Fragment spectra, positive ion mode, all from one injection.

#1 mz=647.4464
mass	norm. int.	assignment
121.0976	15
133.0848	24
134.0832	12
149.0570	145	C7H10NaO2+
177.1113	25
227.1240	24
245.1358	18
257.1172	13
269.1226	16
277.2133	16
279.2204	18
282.2822	11
287.1441	12
315.1352	12
321.1119	19
331.1894	11
333.2022	83	C18H30NaO4+
335.2175	999	C18H32NaO4+
336.1614	13
336.2202	162
337.0579	18
337.1026	848
337.2294	68
338.1050	61
353.2183	57
354.2179	16
355.2053	13
359.1055	16
369.2248	11
381.1259	25
382.1400	15
399.2434	12
439.2384	17
457.2410	19
494.7799	12
645.3765	17
-> The ion is C36H64NaO8+. Elutes at 373 s.

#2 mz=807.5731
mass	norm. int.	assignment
357.2758	116	C22H38NaO2+
358.2798	55
415.2795	999	C24H40NaO4+
416.2825	272
417.2872	34
433.2906	281	C24H42NaO5+
434.2950	76
435.3004	10
608.4173	43
608.9205	60
609.4205	27
805.5244	15
807.5717	42	precursor
-> The ion is C48H80NaO8+. Class: Steroids and steroid derivatives. Elutes at 376 s.

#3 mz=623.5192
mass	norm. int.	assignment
305.2305	11
319.2216	70
320.2258	65
321.2317	19
323.2535	999	C18H36NaO3+
324.2564	172
325.2581	19
341.2532	40
342.2535	14
359.2630	99
360.2665	35
361.2623	14
619.4357	20
620.4422	237
621.4443	105
-> The ion is C36H72NaO6+. Elutes at 452 s.

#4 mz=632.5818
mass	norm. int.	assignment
85.0959	14
87.0344	17
89.0543	12
117.0873	14
119.0796	13
133.0844	35
139.8369	14
141.1277	14
147.1161	13
195.1220	26
207.0333	14
282.2715	13
283.2255	25
283.2610	999	C18H35O2+
284.2610	137
284.3473	16
285.2672	20
291.1946	14
300.0685	14
307.2587	35
308.3019	13
317.1691	166
318.1810	31
319.1808	17
345.2040	52
346.2039	22
347.2232	23
367.2603	12
417.3867	14
487.3683	16
496.7760	14
563.3763	17
621.4193	12
629.4749	45
630.4851	37
630.6026	13
-> Likely formula C37H74O6 ([M+NH4]+, ion C37H78NO6+). Class: Fatty Acyls. Elutes at 689 s.
Candidates for C37H74O6 [M+NH4]+, with the chance of each: CCCCCCCCCCCCCCCC(=O)OCCOCCOCCOCCOCCCCCCCCCCCCC 50%; something else 50%

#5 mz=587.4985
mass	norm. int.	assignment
83.0793	16
87.0748	19
96.0890	17
111.1212	15
123.1124	28
135.1133	24
137.1292	21
159.1199	14
182.1560	15
198.1533	17
209.1910	15
247.2337	27
261.1424	27
265.2509	57	C18H33O+
266.2516	63
275.1552	16
277.1822	14
281.2449	17
283.2613	659	C18H35O2+
284.2625	101
285.2721	17
301.1697	30
303.1920	57	C17H28NaO3+
305.2447	145	C18H34NaO2+
306.1231	34
306.2391	42
307.2569	19
327.2199	34
418.2472	26
474.3094	39
477.2962	18
530.3737	21
569.4554	19
585.4210	24
585.4854	24
587.5002	999	precursor
-> The ion is C36H68NaO4+. Elutes at 692 s.

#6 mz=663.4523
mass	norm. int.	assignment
111.0782	25
151.1107	27
157.0980	28
158.9621	35
161.0838	33
189.1280	27
201.1199	27
259.0963	23
261.1787	23
265.1501	26
310.2811	25
311.2926	40
337.1028	41
338.1068	28
342.7140	25
354.2504	27
365.1300	76
383.1353	59
439.2002	500	C26H32O4P+
440.2040	106
467.2840	31
495.2640	999	C30H40O4P+
496.2654	187
497.2694	52
497.3342	28
551.3275	611	C34H48O4P+
552.3372	140	C34H49O4P+•
553.3370	44
554.8699	25
592.6171	27
607.3919	358	C38H56O4P+ (C4H8 lost)
608.3889	122
653.9135	24
661.4993	43
661.5510	53
663.4492	126	precursor
-> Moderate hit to Tris(2,4-di-tert-butylphenyl)phosphate, CC(C)(C)c1ccc(OP(=O)(Oc2ccc(C(C)(C)C)cc2C(C)(C)C)Oc2ccc(C(C)(C)C)cc2C(C)(C)C)c(C(C)(C)C)c1; C42H63O4P as [M+H]+. The formula is firmer than the structure. Class: Organic acids and derivatives / Organic phosphoric acids and derivatives. Elutes at 755 s.

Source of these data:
Source: Homo sapiens
Acquired on: maXis
Study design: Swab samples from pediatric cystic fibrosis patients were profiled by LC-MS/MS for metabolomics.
Method: maXis LC-MS/MS
Clinical group: pediatric cystic fibrosis
Project: Pediatric CF samples
